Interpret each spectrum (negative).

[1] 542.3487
- less abundant, 5-25%: 301.2540 [C21H33O-]	325.2538 [C23H33O-]	382.3120 [C26H40NO-]	406.3103 [C25H42O4-•]	454.3326 [C29H44NO3-]	498.3665
- abundant, >25%: 72.0089 [C2H2NO2-]	424.3225 [C28H42NO2-]	480.3484 [C31H46NO3-]	542.3484 [precursor]
Interpretation: Likely formula C32H49NO6 ([M-H]-, ion C32H48NO6-).
Chance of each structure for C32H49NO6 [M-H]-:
- 0.19 C=C(C)C1CCC2(C(=O)O)CCC3(C)C(CCC4C5(C)CCC(O)C(C)(C(=O)NCC(=O)O)C5CCC43C)C12
- 0.04 C=C(C)C1CCC2(C(=O)NCC(=O)O)CCC3(C)C(CCC4C5(C)CCC(O)C(C)(C(=O)O)C5CCC43C)C12
- 0.77 other

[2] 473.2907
- low abundance, <5%: 71.0135 [C3H3O2-]	83.0502 [C5H7O-]	95.0503 [C6H7O-]	107.0505 [C7H7O-]	111.0453 [C6H7O2-]	411.2906 [C27H39O3-]
- less abundant, 5-25%: 57.0342 [C3H5O-]	59.0135 [C2H3O2-]	113.0610 [C6H9O2-]	137.0609 [C8H9O2-]	429.3010 [C27H41O4-]
- abundant, >25%: 85.0295 [C4H5O2-]	109.0660 [C7H9O-]	155.0716 [C8H11O3-]	473.2909 [precursor]
Interpretation: Composition C28H41O6-; not identified further. Class: Organooxygen compounds. Possibly formed in the source.

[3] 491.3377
- abundant, >25%: 59.0135 [C2H3O2-]	159.0663 [C7H11O4-]	299.2380 [C21H31O-]	415.3217 [C27H43O3-]	459.3121 [C28H43O5-]
Interpretation: Best ion formula, uncertain: C29H47O6-.

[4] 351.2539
- less abundant, 5-25%: 87.0450 [C4H7O2-]	263.2381 [C18H31O-]	289.2544 [C20H33O-]	351.2585 [precursor]
- abundant, >25%: 307.2643 [C20H35O2-]
Interpretation: Likely formula C21H36O4 ([M-H]-, ion C21H35O4-).

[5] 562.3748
- low abundance, <5%: 72.0453
- less abundant, 5-25%: 116.0353 [C4H6NO3-]	118.0511 [C4H8NO3-]	518.3483 [C30H48NO6-]
- abundant, >25%: 74.0245 [C2H4NO2-]	562.3755 [precursor]
Interpretation: Likely formula C32H53NO7 ([M-H]-, ion C32H52NO7-). Class: Steroids and steroid derivatives.

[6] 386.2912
- less abundant, 5-25%: 74.0245 [C2H4NO2-]	324.2906 [C20H38NO2-]
- abundant, >25%: 253.2538 [C17H33O-]	356.2809 [C20H38NO4-]	386.2913 [precursor]
Interpretation: Likely formula C21H41NO5 ([M-H]-, ion C21H40NO5-).
Chance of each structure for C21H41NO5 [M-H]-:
- 0.19 CCCCCCCCCCCCCCCCC(O)C(=O)NC(CO)C(=O)O (in silico)
- 0.03 Mycestericin F, CCCCCCC(=O)CCCCCCCCCCC(O)C(N)(CO)C(=O)O
- 0.78 other

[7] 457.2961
- less abundant, 5-25%: 337.2542 [C24H33O-]	339.2695 [C24H35O-]	367.3012 [C26H39O-]	395.2959 [C27H39O2-]
- abundant, >25%: 457.2964 [precursor]
Interpretation: Composition C28H41O5-; not identified further.

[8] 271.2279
- low abundance, <5%: 223.2063	253.2169
- abundant, >25%: 225.2225 [C15H29O-]	271.2281 [precursor]
Interpretation: Composition C16H31O3-; not identified further.

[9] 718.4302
- abundant, >25%: 171.1029 [C9H15O3-]	279.2331 [C18H31O2-]	658.4100 [C34H61NO9P-]	718.4308 [precursor]
Interpretation: Composition C36H65NO11P-; not identified further. Class: Glycerophospholipids.

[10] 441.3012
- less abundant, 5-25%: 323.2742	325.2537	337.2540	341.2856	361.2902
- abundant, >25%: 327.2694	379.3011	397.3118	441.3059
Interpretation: No annotation.

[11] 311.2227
- abundant, >25%: 183.0121	249.2225 [C17H29O-]	267.2331 [C17H31O2-]	311.2229 [precursor]
Interpretation: Likely formula C18H32O4 ([M-H]-, ion C18H31O4-).

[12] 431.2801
- less abundant, 5-25%: 95.0502 [C6H7O-]	327.2694 [C23H35O-]	341.2852 [C24H37O-]
- abundant, >25%: 343.3008 [C24H39O-]	387.2906 [C25H39O3-]	431.2796 [precursor]
Interpretation: Composition C26H39O5-; not identified further.

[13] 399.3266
- low abundance, <5%: 57.0342 [C3H5O-]	69.0343 [C4H5O-]	109.0659 [C7H9O-]	323.2751 [C24H35-]	341.2482 [C23H33O2-]	363.3059 [C27H39-]	365.2852 [C26H37O-]
- less abundant, 5-25%: 107.0503 [C7H7O-]	325.2528 [C23H33O-]	325.2906 [C24H37-]	327.2696 [C23H35O-]	381.3165 [C27H41O-]
- abundant, >25%: 399.3272 [precursor]
Interpretation: Composition C27H43O2-; not identified further.

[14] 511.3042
- less abundant, 5-25%: 327.2693 [C23H35O-]	381.3161 [C27H41O-]
- abundant, >25%: 107.0504 [C7H7O-]	325.2906 [C24H37-]	399.3268 [C27H43O2-]	511.3030 [precursor]
Interpretation: Likely formula C28H44O4 ([M-H+HCOONa]-, ion C29H44NaO6-). Class: Steroids and steroid derivatives. This ion alone may not settle the call.

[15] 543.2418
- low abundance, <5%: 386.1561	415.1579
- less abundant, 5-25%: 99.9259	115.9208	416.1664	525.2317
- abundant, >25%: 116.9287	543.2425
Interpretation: No annotation.

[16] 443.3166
- less abundant, 5-25%: 101.0609 [C5H9O2-]	325.2538 [C23H33O-]	327.2694 [C23H35O-]	425.3071 [C28H41O3-]
- abundant, >25%: 59.0135 [C2H3O2-]	121.0660 [C8H9O-]	443.3179 [precursor]
Interpretation: Composition C28H43O4-; not identified further.

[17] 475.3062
- low abundance, <5%: 413.3067 [C27H41O3-]
- less abundant, 5-25%: 59.0135 [C2H3O2-]	97.0296 [C5H5O2-]	315.2695 [C22H35O-]	369.3165 [C26H41O-]
- abundant, >25%: 431.3164 [C27H43O4-]	475.3064 [precursor]
Interpretation: Composition C28H43O6-; not identified further.

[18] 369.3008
- low abundance, <5%: 57.0341	305.2847 [C21H37O-]
- less abundant, 5-25%: 351.2907 [C22H39O3-]
- abundant, >25%: 307.3006 [C21H39O-]	369.3010 [precursor]
Interpretation: Composition C22H41O4-; not identified further. Class: Fatty Acyls.

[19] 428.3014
- less abundant, 5-25%: 59.0135 [C2H3O2-]	74.0245 [C2H4NO2-]	146.0461 [C5H8NO4-]	354.3019 [C21H40NO3-]	368.2810 [C21H38NO4-]
- abundant, >25%: 72.0089 [C2H2NO2-]	253.2538 [C17H33O-]	338.2703 [C20H36NO3-]	428.3013 [precursor]
Interpretation: Composition C23H42NO6-; not identified further.

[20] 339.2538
- abundant, >25%: 183.0122	295.2643 [C19H35O2-]	339.2544 [precursor]
Interpretation: Likely formula C20H36O4 ([M-H]-, ion C20H35O4-).

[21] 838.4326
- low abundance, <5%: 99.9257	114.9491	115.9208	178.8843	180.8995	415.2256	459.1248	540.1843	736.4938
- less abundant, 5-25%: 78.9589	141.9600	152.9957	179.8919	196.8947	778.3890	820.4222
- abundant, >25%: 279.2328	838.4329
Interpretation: Unassigned.

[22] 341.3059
- low abundance, <5%: 297.2739
- less abundant, 5-25%: 295.3003 [C20H39O-]
- abundant, >25%: 341.3061 [precursor]
Interpretation: Composition C21H41O3-; not identified further.

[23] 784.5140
- less abundant, 5-25%: 78.9590 [O3P-]	415.2260 [C21H36O6P-]	417.2419 [C21H38O6P-]
- abundant, >25%: 152.9960 [C3H6O5P-]	279.2332 [C18H31O2-]	281.2487 [C18H33O2-]	697.4819 [C39H70O8P-]	784.5152 [precursor]
Interpretation: PS 18:1_18:2, C42H76NO10P, [M-H]-; phosphatidylserine by its class-specific fragments. Double-bond positions are not determined.

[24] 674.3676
- low abundance, <5%: 99.9257	100.9336	117.9286	144.9234	343.2854 [C20H39O4-]	421.1053	487.3064	649.3359
- less abundant, 5-25%: 115.9207	297.2435 [C18H33O3-]	299.2591 [C18H35O3-]	369.3010 [C22H41O4-]	379.1583	473.2824	581.3363
- abundant, >25%: 116.9284	579.3304 [C28H52O10P-]	580.3337
Interpretation: Composition C33H57NO11P-; not identified further. This ion alone may not settle the call.

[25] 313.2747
- low abundance, <5%: 69.0343 [C4H5O-]
- less abundant, 5-25%: 57.0342 [C3H5O-]
- abundant, >25%: 267.2696 [C18H35O-]	313.2752 [precursor]
Interpretation: Composition C19H37O3-; not identified further.
